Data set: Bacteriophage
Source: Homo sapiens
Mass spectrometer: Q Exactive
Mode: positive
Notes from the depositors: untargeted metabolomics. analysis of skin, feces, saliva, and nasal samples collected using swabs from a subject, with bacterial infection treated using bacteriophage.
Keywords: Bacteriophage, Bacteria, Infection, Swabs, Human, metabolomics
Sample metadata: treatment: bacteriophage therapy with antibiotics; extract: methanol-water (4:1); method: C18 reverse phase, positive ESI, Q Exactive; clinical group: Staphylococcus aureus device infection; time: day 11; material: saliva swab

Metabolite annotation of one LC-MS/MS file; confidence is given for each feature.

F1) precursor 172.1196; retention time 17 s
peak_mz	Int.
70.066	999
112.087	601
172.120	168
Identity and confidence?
Composition C6H14N5O+; not identified further. Estimated probability 0.98.
Peak assignments: m/z 172.120 C6H14N5O+ (precursor) | m/z 112.087 C5H10N3+ (CH4N2O lost) | m/z 70.066 C4H8N+

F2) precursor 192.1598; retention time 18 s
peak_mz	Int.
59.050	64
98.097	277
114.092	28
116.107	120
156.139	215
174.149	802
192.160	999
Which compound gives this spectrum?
Putatively Triisopropanolamine (C9H21NO3, [M+H]+): CC(O)CN(CC(C)O)CC(C)O.
Peak assignments: m/z 192.160 C9H22NO3+ (precursor) | m/z 174.149 C9H20NO2+ (H2O lost) | m/z 156.139 C9H18NO+ (2 H2O lost) | m/z 116.107 C6H14NO+ (C3H8O2 lost) | m/z 114.092 C6H12NO+ (C3H10O2 lost) | m/z 98.097 C6H12N+ (C3H10O3 lost) | m/z 59.050 C3H7O+

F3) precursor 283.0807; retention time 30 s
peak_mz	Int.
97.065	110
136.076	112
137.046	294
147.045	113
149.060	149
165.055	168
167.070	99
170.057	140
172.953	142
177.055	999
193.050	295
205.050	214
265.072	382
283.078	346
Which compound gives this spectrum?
Ion formula probably C13H15O7+. Estimated probability 0.83.
Peak assignments: m/z 265.072 C13H13O6+ (H2O lost) | m/z 205.050 C11H9O4+ (C2H6O3 lost) | m/z 193.050 C10H9O4+ (C3H6O3 lost) | m/z 177.055 C10H9O3+ | m/z 170.057 C8H10O4+• | m/z 167.070 C9H11O3+ | m/z 165.055 C9H9O3+ | m/z 149.060 C9H9O2+ | m/z 147.045 C9H7O2+ | m/z 97.065 C6H9O+

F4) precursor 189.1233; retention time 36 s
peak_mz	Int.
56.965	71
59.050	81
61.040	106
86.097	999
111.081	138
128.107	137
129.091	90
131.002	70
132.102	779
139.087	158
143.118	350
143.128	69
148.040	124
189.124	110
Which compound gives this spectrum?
Likely formula C8H16N2O3 ([M+H]+, ion C8H17N2O3+). Likely class: Carboxylic acids and derivatives. Estimated probability 0.90.
Peak assignments: m/z 189.124 C8H17N2O3+ (precursor) | m/z 143.118 C7H15N2O+ (CH2O2 lost) | m/z 139.087 C7H11N2O+ (CH6O2 lost) | m/z 132.102 C6H14NO2+ (C2H3NO lost) | m/z 129.091 C7H13O2+ (CH4N2O lost) | m/z 128.107 C7H14NO+ (CH3NO2 lost) | m/z 111.081 C7H11O+ (CH6N2O2 lost) | m/z 86.097 C5H12N+ | m/z 59.050 C3H7O+
Candidates for C8H16N2O3 [M+H]+, with the chance of each: Gly-Ile, CCC(C)C(NC(=O)CN)C(=O)O (0.14) | Gly-Leu, CC(C)CC(NC(=O)CN)C(=O)O (0.12) | none of these (0.74)

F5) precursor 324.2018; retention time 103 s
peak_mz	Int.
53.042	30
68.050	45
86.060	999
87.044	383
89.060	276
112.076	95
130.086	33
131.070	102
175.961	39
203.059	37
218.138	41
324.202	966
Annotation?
Ion formula probably C14H30NO7+. Estimated probability 0.70.
Peak assignments: m/z 324.202 C14H30NO7+ (precursor) | m/z 218.138 C10H20NO4+ | m/z 131.070 C6H11O3+ | m/z 112.076 C6H10NO+ | m/z 89.060 C4H9O2+ | m/z 87.044 C4H7O2+ | m/z 86.060 C4H8NO+ | m/z 68.050 C4H6N+

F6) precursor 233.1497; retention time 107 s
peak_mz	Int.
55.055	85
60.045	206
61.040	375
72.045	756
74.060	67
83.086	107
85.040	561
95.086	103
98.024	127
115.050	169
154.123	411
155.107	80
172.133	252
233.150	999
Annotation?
Composition C10H21N2O4+; not identified further. Estimated probability 0.99.
Peak assignments: m/z 233.150 C10H21N2O4+ (precursor) | m/z 172.133 C9H18NO2+ (CH3NO2 lost) | m/z 155.107 C9H15O2+ (CH6N2O2 lost) | m/z 154.123 C9H16NO+ (CH5NO3 lost) | m/z 115.050 C4H7N2O2+ | m/z 98.024 C4H4NO2+ | m/z 95.086 C7H11+ | m/z 85.040 C3H5N2O+ | m/z 83.086 C6H11+ | m/z 74.060 C3H8NO+ | m/z 72.045 C3H6NO+ | m/z 60.045 C2H6NO+ | m/z 55.055 C4H7+

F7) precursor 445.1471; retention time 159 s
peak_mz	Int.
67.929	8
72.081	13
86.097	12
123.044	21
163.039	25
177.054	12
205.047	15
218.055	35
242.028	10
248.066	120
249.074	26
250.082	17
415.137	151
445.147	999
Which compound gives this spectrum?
Likely formula C21H26O9 ([M+Na]+, ion C21H26NaO9+). Estimated probability 0.94.
Peak assignments: m/z 445.147 C21H26NaO9+ (precursor) | m/z 415.137 C20H24NaO8+ (CH2O lost) | m/z 250.082 C11H15NaO5+• | m/z 249.074 C11H14NaO5+ | m/z 248.066 C11H13NaO5+• | m/z 218.055 C10H11NaO4+• | m/z 205.047 C9H10NaO4+ | m/z 163.039 C9H7O3+ | m/z 123.044 C7H7O2+
Candidates for C21H26O9 [M+Na]+, with the chance of each: COc1cc(C(O)C(CO)Oc2c(OC)cc(C(=O)CCO)cc2OC)ccc1O (0.30) | none of these (0.70)

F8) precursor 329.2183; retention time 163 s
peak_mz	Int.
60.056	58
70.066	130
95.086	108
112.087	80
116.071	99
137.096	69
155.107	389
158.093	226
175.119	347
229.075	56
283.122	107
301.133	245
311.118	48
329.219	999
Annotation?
Likely formula C15H28N4O4 ([M+H]+, ion C15H29N4O4+). Likely class: Carboxylic acids and derivatives. Estimated probability 0.99.
Peak assignments: m/z 329.219 C15H29N4O4+ (precursor) | m/z 175.119 C6H15N4O2+ | m/z 158.093 C6H12N3O2+ | m/z 155.107 C9H15O2+ | m/z 137.096 C9H13O+ | m/z 116.071 C5H10NO2+ | m/z 112.087 C5H10N3+ | m/z 95.086 C7H11+ | m/z 70.066 C4H8N+

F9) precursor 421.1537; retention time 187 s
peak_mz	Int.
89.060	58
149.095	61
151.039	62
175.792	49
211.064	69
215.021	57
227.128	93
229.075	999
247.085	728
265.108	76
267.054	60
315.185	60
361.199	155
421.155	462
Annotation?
No confident match or formula.

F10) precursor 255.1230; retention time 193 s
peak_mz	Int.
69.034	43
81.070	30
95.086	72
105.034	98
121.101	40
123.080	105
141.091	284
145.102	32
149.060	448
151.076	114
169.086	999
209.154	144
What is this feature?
Composition C13H19O5+; not identified further. Estimated probability 0.92.
Peak assignments: m/z 169.086 C9H13O3+ (C4H6O2 lost) | m/z 151.076 C9H11O2+ | m/z 149.060 C9H9O2+ | m/z 141.091 C8H13O2+ | m/z 123.080 C8H11O+ | m/z 121.101 C9H13+ | m/z 105.034 C7H5O+ | m/z 95.086 C7H11+ | m/z 69.034 C4H5O+

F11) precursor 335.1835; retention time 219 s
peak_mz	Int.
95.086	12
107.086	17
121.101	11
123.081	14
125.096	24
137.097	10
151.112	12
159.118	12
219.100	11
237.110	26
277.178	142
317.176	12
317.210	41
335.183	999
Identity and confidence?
Composition C17H28NaO5+; not identified further. This ion alone may not settle the call. Estimated probability 0.90.
Peak assignments: m/z 335.183 C17H28NaO5+ (precursor) | m/z 277.178 C15H26NaO3+ (C2H2O2 lost) | m/z 237.110 C11H18NaO4+ (C6H10O lost) | m/z 219.100 C11H16NaO3+ | m/z 159.118 C12H15+ | m/z 151.112 C10H15O+ | m/z 137.097 C9H13O+ | m/z 125.096 C8H13O+ | m/z 123.081 C8H11O+ | m/z 121.101 C9H13+ | m/z 107.086 C8H11+ | m/z 95.086 C7H11+

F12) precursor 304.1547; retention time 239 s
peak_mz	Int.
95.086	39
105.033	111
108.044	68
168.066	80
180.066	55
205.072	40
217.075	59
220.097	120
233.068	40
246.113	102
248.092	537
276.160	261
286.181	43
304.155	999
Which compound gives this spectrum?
Likely formula C17H21NO4 ([M+H]+, ion C17H22NO4+). Estimated probability 0.74.
Peak assignments: m/z 304.155 C17H22NO4+ (precursor) | m/z 276.160 C16H22NO3+ (CO lost) | m/z 248.092 C13H14NO4+ (C4H8 lost) | m/z 246.113 C14H16NO3+ (C3H6O lost) | m/z 220.097 C12H14NO3+ (C5H8O lost) | m/z 180.066 C9H10NO3+ | m/z 168.066 C8H10NO3+ | m/z 108.044 C6H6NO+ | m/z 105.033 C7H5O+ | m/z 95.086 C7H11+
Candidates for C17H21NO4 [M+H]+, with the chance of each: Preskimmianine, COc1ccc2c(OC)c(CC=C(C)C)c(=O)[nH]c2c1OC (0.29) | COc1cc2c(O)c(CC=C(C)C)c(=O)n(C)c2cc1OC (0.05) | 4,5,8-trimethoxy-3-(3-methylbut-2-enyl)-1H-quinolin-2-one, COc1ccc(OC)c2c(OC)c(CC=C(C)C)c(=O)[nH]c12 (0.04) | none of these (0.62)

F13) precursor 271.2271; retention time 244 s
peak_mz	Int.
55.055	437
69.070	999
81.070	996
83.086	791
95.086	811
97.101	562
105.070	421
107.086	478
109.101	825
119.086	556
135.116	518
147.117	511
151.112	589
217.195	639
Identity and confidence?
Composition C16H31O3+; not identified further. Estimated probability 0.99.
Peak assignments: m/z 217.195 C16H25+ (3 H2O lost) | m/z 147.117 C11H15+ | m/z 135.116 C10H15+ | m/z 119.086 C9H11+ | m/z 109.101 C8H13+ | m/z 107.086 C8H11+ | m/z 105.070 C8H9+ | m/z 97.101 C7H13+ | m/z 95.086 C7H11+ | m/z 83.086 C6H11+ | m/z 81.070 C6H9+ | m/z 69.070 C5H9+ | m/z 55.055 C4H7+
Candidates for C16H30O3 [M+H]+, with the chance of each: 9-Oxohexadecanoic acid, CCCCCCCC(=O)CCCCCCCC(=O)O (0.23) | 10-keto palmitic acid, CCCCCCC(=O)CCCCCCCCC(=O)O (0.05) | none of these (0.72)

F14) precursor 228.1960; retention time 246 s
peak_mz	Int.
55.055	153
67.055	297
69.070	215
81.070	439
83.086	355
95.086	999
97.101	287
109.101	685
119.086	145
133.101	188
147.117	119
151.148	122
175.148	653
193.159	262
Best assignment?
Composition C13H26NO2+; not identified further. Likely class: Fatty Acyls. Estimated probability 1.00.
Peak assignments: m/z 193.159 C13H21O+ (H2O + NH3 lost) | m/z 175.148 C13H19+ (2 H2O + NH3 lost) | m/z 151.148 C11H19+ (C2H7NO2 lost) | m/z 147.117 C11H15+ (C2H11NO2 lost) | m/z 133.101 C10H13+ (C3H13NO2 lost) | m/z 119.086 C9H11+ | m/z 109.101 C8H13+ | m/z 97.101 C7H13+ | m/z 95.086 C7H11+ | m/z 83.086 C6H11+ | m/z 81.070 C6H9+ | m/z 69.070 C5H9+ | m/z 67.055 C5H7+ | m/z 55.055 C4H7+

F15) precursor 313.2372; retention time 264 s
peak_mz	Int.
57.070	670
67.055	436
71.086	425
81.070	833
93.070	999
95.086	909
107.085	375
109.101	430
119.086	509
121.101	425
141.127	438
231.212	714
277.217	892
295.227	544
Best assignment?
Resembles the [M+H-H2O]+ spectrum of 8-hydroxy-8-(3-octyloxiran-2-yl)octanoic acid (CCCCCCCCC1OC1C(O)CCCCCCC(=O)O, m/z 297.2424); the precursor differs by +O. 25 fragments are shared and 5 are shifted. Ion formula C18H33O4+. The link is tentative.
Peak assignments: m/z 295.227 C18H31O3+ (H2O lost) | m/z 277.217 C18H29O2+ (2 H2O lost) | m/z 141.127 C9H17O+ | m/z 121.101 C9H13+ | m/z 119.086 C9H11+ | m/z 109.101 C8H13+ | m/z 107.085 C8H11+ | m/z 95.086 C7H11+ | m/z 93.070 C7H9+ | m/z 81.070 C6H9+ | m/z 71.086 C5H11+ | m/z 67.055 C5H7+ | m/z 57.070 C4H9+

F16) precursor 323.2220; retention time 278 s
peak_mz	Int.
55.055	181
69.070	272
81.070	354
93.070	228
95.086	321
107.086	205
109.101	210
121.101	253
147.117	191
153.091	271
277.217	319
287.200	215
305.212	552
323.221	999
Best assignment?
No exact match. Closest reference: bempedoic acid, CC(C)(CCCCCC(O)CCCCCC(C)(C)C(=O)O)C(=O)O ([M+H-2H2O]+ 309.2424), shifted by +13.9793 (+O -H2). (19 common, 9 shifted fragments) Ion formula C19H31O4+. The link is tentative.
Peak assignments: m/z 323.221 C19H31O4+ (precursor) | m/z 305.212 C19H29O3+ (H2O lost) | m/z 277.217 C18H29O2+ (CH2O2 lost) | m/z 153.091 C9H13O2+ | m/z 147.117 C11H15+ | m/z 121.101 C9H13+ | m/z 109.101 C8H13+ | m/z 107.086 C8H11+ | m/z 95.086 C7H11+ | m/z 93.070 C7H9+ | m/z 81.070 C6H9+ | m/z 69.070 C5H9+ | m/z 55.055 C4H7+

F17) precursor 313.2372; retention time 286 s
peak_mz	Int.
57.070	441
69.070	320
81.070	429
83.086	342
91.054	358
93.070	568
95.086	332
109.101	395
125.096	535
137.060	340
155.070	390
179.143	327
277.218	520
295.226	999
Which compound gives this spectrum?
Level 3: related to FA 18:3;O, with +H2O (+18.0106 Da). 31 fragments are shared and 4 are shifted. Ion formula C18H33O4+. Treat the relationship as a lead only.
Peak assignments: m/z 295.226 C18H31O3+ (H2O lost) | m/z 179.143 C12H19O+ | m/z 125.096 C8H13O+ | m/z 109.101 C8H13+ | m/z 95.086 C7H11+ | m/z 93.070 C7H9+ | m/z 91.054 C7H7+ | m/z 83.086 C6H11+ | m/z 81.070 C6H9+ | m/z 69.070 C5H9+ | m/z 57.070 C4H9+

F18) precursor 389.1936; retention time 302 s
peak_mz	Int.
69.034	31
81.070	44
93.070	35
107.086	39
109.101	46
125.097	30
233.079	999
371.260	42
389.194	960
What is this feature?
Likely formula C20H30O6 ([M+Na]+, ion C20H30NaO6+). Estimated probability 0.92.
Peak assignments: m/z 389.194 C20H30NaO6+ (precursor) | m/z 233.079 C11H14NaO4+ | m/z 109.101 C8H13+ | m/z 81.070 C6H9+

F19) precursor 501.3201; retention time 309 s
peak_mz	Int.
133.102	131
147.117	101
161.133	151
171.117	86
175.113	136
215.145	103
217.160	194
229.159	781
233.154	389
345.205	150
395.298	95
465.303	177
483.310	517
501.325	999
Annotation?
Composition C30H45O6+; not identified further. Estimated probability 0.95.
Peak assignments: m/z 501.325 C30H45O6+ (precursor) | m/z 483.310 C30H43O5+ (H2O lost) | m/z 345.205 C21H29O4+ | m/z 233.154 C15H21O2+ | m/z 229.159 C16H21O+ | m/z 217.160 C15H21O+ | m/z 171.117 C13H15+ | m/z 161.133 C12H17+ | m/z 147.117 C11H15+ | m/z 133.102 C10H13+

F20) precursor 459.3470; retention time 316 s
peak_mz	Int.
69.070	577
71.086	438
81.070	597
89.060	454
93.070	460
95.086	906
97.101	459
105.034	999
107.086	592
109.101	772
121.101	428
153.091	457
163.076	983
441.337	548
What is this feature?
Likely formula C29H46O4 ([M+H]+, ion C29H47O4+). Estimated probability 0.78.
Peak assignments: m/z 441.337 C29H45O3+ (H2O lost) | m/z 163.076 C10H11O2+ | m/z 153.091 C9H13O2+ | m/z 121.101 C9H13+ | m/z 109.101 C8H13+ | m/z 107.086 C8H11+ | m/z 105.034 C7H5O+ | m/z 97.101 C7H13+ | m/z 95.086 C7H11+ | m/z 93.070 C7H9+ | m/z 81.070 C6H9+ | m/z 71.086 C5H11+ | m/z 69.070 C5H9+

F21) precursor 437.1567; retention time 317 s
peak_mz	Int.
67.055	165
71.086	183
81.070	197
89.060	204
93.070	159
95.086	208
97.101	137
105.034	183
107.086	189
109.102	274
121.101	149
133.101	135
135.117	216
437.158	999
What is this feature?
Likely formula C23H26O7 ([M+Na]+, ion C23H26NaO7+). Estimated probability 0.90.
Peak assignments: m/z 437.158 C23H26NaO7+ (precursor) | m/z 135.117 C10H15+ | m/z 133.101 C10H13+ | m/z 121.101 C9H13+ | m/z 109.102 C8H13+ | m/z 107.086 C8H11+ | m/z 105.034 C7H5O+ | m/z 97.101 C7H13+ | m/z 95.086 C7H11+ | m/z 93.070 C7H9+ | m/z 89.060 C4H9O2+ | m/z 81.070 C6H9+ | m/z 71.086 C5H11+ | m/z 67.055 C5H7+

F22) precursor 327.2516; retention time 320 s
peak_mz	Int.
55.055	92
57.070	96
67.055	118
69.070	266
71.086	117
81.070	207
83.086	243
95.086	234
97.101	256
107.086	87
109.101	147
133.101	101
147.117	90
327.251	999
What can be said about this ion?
Likely formula C19H34O4 ([M+H]+, ion C19H35O4+). Estimated probability 0.73.
Peak assignments: m/z 327.251 C19H35O4+ (precursor) | m/z 147.117 C11H15+ | m/z 133.101 C10H13+ | m/z 109.101 C8H13+ | m/z 107.086 C8H11+ | m/z 97.101 C7H13+ | m/z 95.086 C7H11+ | m/z 83.086 C6H11+ | m/z 81.070 C6H9+ | m/z 71.086 C5H11+ | m/z 69.070 C5H9+ | m/z 67.055 C5H7+ | m/z 57.070 C4H9+ | m/z 55.055 C4H7+

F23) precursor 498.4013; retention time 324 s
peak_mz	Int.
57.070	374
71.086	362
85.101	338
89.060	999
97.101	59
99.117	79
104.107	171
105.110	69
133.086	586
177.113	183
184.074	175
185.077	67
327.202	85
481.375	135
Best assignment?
Likely formula C25H52O8 ([M+NH4]+, ion C25H56NO8+). Likely class: Organooxygen compounds. Estimated probability 0.97.
Peak assignments: m/z 481.375 C25H53O8+ (NH3 lost) | m/z 327.202 C14H31O8+ | m/z 184.074 C9H12O4+• | m/z 177.113 C8H17O4+ | m/z 133.086 C6H13O3+ | m/z 99.117 C7H15+ | m/z 97.101 C7H13+ | m/z 89.060 C4H9O2+ | m/z 85.101 C6H13+ | m/z 71.086 C5H11+ | m/z 57.070 C4H9+
Candidates for C25H52O8 [M+NH4]+, with the chance of each: CCCCCCCCCCCOCCOCCOCCOCCOCCOCCOCCO (0.47) | none of these (0.53)

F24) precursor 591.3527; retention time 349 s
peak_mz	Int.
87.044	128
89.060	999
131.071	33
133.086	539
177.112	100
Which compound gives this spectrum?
Formula only (level 4): ion C33H51O9+; adduct uncertain.
Peak assignments: m/z 87.044 C4H7O2+

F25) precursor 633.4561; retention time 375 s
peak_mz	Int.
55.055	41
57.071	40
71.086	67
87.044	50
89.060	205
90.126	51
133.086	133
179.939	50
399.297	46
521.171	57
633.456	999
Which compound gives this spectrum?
Likely formula C32H66O10 ([M+Na]+, ion C32H66NaO10+). This ion alone may not settle the call. Estimated probability 0.92.
Peak assignments: m/z 633.456 C32H66NaO10+ (precursor) | m/z 133.086 C6H13O3+ | m/z 89.060 C4H9O2+ | m/z 87.044 C4H7O2+ | m/z 71.086 C5H11+ | m/z 57.071 C4H9+ | m/z 55.055 C4H7+

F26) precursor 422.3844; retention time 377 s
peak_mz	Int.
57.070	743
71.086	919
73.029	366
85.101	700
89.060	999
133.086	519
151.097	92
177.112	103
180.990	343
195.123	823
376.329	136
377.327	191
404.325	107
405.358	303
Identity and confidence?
Likely formula C23H48O5 ([M+NH4]+, ion C23H52NO5+). Likely class: Organooxygen compounds. Estimated probability 0.94.
Peak assignments: m/z 405.358 C23H49O5+ (NH3 lost) | m/z 377.327 C21H45O5+ (C2H7N lost) | m/z 195.123 C8H19O5+ | m/z 151.097 C6H15O4+ | m/z 85.101 C6H13+ | m/z 73.029 C3H5O2+ | m/z 71.086 C5H11+ | m/z 57.070 C4H9+
Candidates for C23H48O5 [M+NH4]+, with the chance of each: 2-[2-[2-(2-pentadecoxyethoxy)ethoxy]ethoxy]ethanol, CCCCCCCCCCCCCCCOCCOCCOCCOCCO (0.62) | none of these (0.38)

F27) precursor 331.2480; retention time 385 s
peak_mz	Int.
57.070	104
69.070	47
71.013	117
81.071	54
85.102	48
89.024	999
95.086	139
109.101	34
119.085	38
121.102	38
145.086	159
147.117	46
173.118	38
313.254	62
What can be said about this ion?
Likely formula C18H34O5 ([M+H]+, ion C18H35O5+). Estimated probability 0.97.
Peak assignments: m/z 147.117 C11H15+ | m/z 145.086 C7H13O3+ | m/z 95.086 C7H11+ | m/z 89.024 C3H5O3+ | m/z 85.102 C6H13+ | m/z 81.071 C6H9+ | m/z 71.013 C3H3O2+ | m/z 69.070 C5H9+ | m/z 57.070 C4H9+

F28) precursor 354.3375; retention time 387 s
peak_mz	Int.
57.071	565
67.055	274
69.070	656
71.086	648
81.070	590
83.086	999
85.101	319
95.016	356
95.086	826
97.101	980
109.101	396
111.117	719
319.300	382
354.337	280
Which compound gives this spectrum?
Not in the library, but it fragments like FA 22:1 amide offset by +15.9949 = +O. (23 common, 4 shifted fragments) So [M+H]+ of C22H43NO2. The scaffold is a hypothesis.
Peak assignments: m/z 354.337 C22H44NO2+ (precursor) | m/z 319.300 C22H39O+ (H2O + NH3 lost) | m/z 111.117 C8H15+ | m/z 109.101 C8H13+ | m/z 97.101 C7H13+ | m/z 95.086 C7H11+ | m/z 85.101 C6H13+ | m/z 83.086 C6H11+ | m/z 81.070 C6H9+ | m/z 71.086 C5H11+ | m/z 69.070 C5H9+ | m/z 67.055 C5H7+ | m/z 57.071 C4H9+

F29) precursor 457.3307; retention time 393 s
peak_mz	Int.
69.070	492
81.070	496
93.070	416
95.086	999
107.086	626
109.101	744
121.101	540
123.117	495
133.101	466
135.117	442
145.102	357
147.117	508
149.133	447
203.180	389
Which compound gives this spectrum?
Level 3: related to the [M+H]+ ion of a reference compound, CC(=CCCC(C)C1CCC2(C)C3=CCC4C(C)(C)C(=O)CCC4(C)C3CCC12C)C(=O)O, with +O -CH2 (+1.9793 Da). 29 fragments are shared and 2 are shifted. Formula C29H44O4, [M+H]+. The scaffold is a hypothesis.
Peak assignments: m/z 203.180 C15H23+ | m/z 149.133 C11H17+ | m/z 147.117 C11H15+ | m/z 145.102 C11H13+ | m/z 135.117 C10H15+ | m/z 133.101 C10H13+ | m/z 123.117 C9H15+ | m/z 121.101 C9H13+ | m/z 109.101 C8H13+ | m/z 107.086 C8H11+ | m/z 95.086 C7H11+ | m/z 93.070 C7H9+ | m/z 81.070 C6H9+ | m/z 69.070 C5H9+

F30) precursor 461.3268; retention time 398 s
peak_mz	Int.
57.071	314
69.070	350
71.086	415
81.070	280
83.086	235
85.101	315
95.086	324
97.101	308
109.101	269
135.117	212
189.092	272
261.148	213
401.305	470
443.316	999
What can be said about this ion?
Composition C28H45O5+; not identified further. Estimated probability 0.99.
Peak assignments: m/z 443.316 C28H43O4+ (H2O lost) | m/z 401.305 C26H41O3+ (C2H4O2 lost) | m/z 261.148 C16H21O3+ | m/z 189.092 C12H13O2+ | m/z 135.117 C10H15+ | m/z 109.101 C8H13+ | m/z 97.101 C7H13+ | m/z 95.086 C7H11+ | m/z 85.101 C6H13+ | m/z 83.086 C6H11+ | m/z 81.070 C6H9+ | m/z 71.086 C5H11+ | m/z 69.070 C5H9+ | m/z 57.071 C4H9+

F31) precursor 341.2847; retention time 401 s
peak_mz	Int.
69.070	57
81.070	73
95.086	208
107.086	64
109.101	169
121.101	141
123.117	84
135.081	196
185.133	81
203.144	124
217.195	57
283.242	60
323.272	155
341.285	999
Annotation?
Composition C24H37O+; not identified further. Estimated probability 0.94.
Peak assignments: m/z 341.285 C24H37O+ (precursor) | m/z 283.242 C21H31+ (C3H6O lost) | m/z 217.195 C16H25+ | m/z 203.144 C14H19O+ | m/z 185.133 C14H17+ | m/z 135.081 C9H11O+ | m/z 123.117 C9H15+ | m/z 121.101 C9H13+ | m/z 109.101 C8H13+ | m/z 107.086 C8H11+ | m/z 95.086 C7H11+ | m/z 81.070 C6H9+ | m/z 69.070 C5H9+

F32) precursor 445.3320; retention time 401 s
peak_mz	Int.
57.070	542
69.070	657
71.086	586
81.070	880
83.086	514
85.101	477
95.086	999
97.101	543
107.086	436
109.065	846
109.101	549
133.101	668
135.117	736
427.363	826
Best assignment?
Composition C28H45O4+; not identified further. Estimated probability 0.99.
Peak assignments: m/z 135.117 C10H15+ | m/z 133.101 C10H13+ | m/z 109.101 C8H13+ | m/z 109.065 C7H9O+ | m/z 107.086 C8H11+ | m/z 97.101 C7H13+ | m/z 95.086 C7H11+ | m/z 85.101 C6H13+ | m/z 83.086 C6H11+ | m/z 81.070 C6H9+ | m/z 71.086 C5H11+ | m/z 69.070 C5H9+ | m/z 57.070 C4H9+
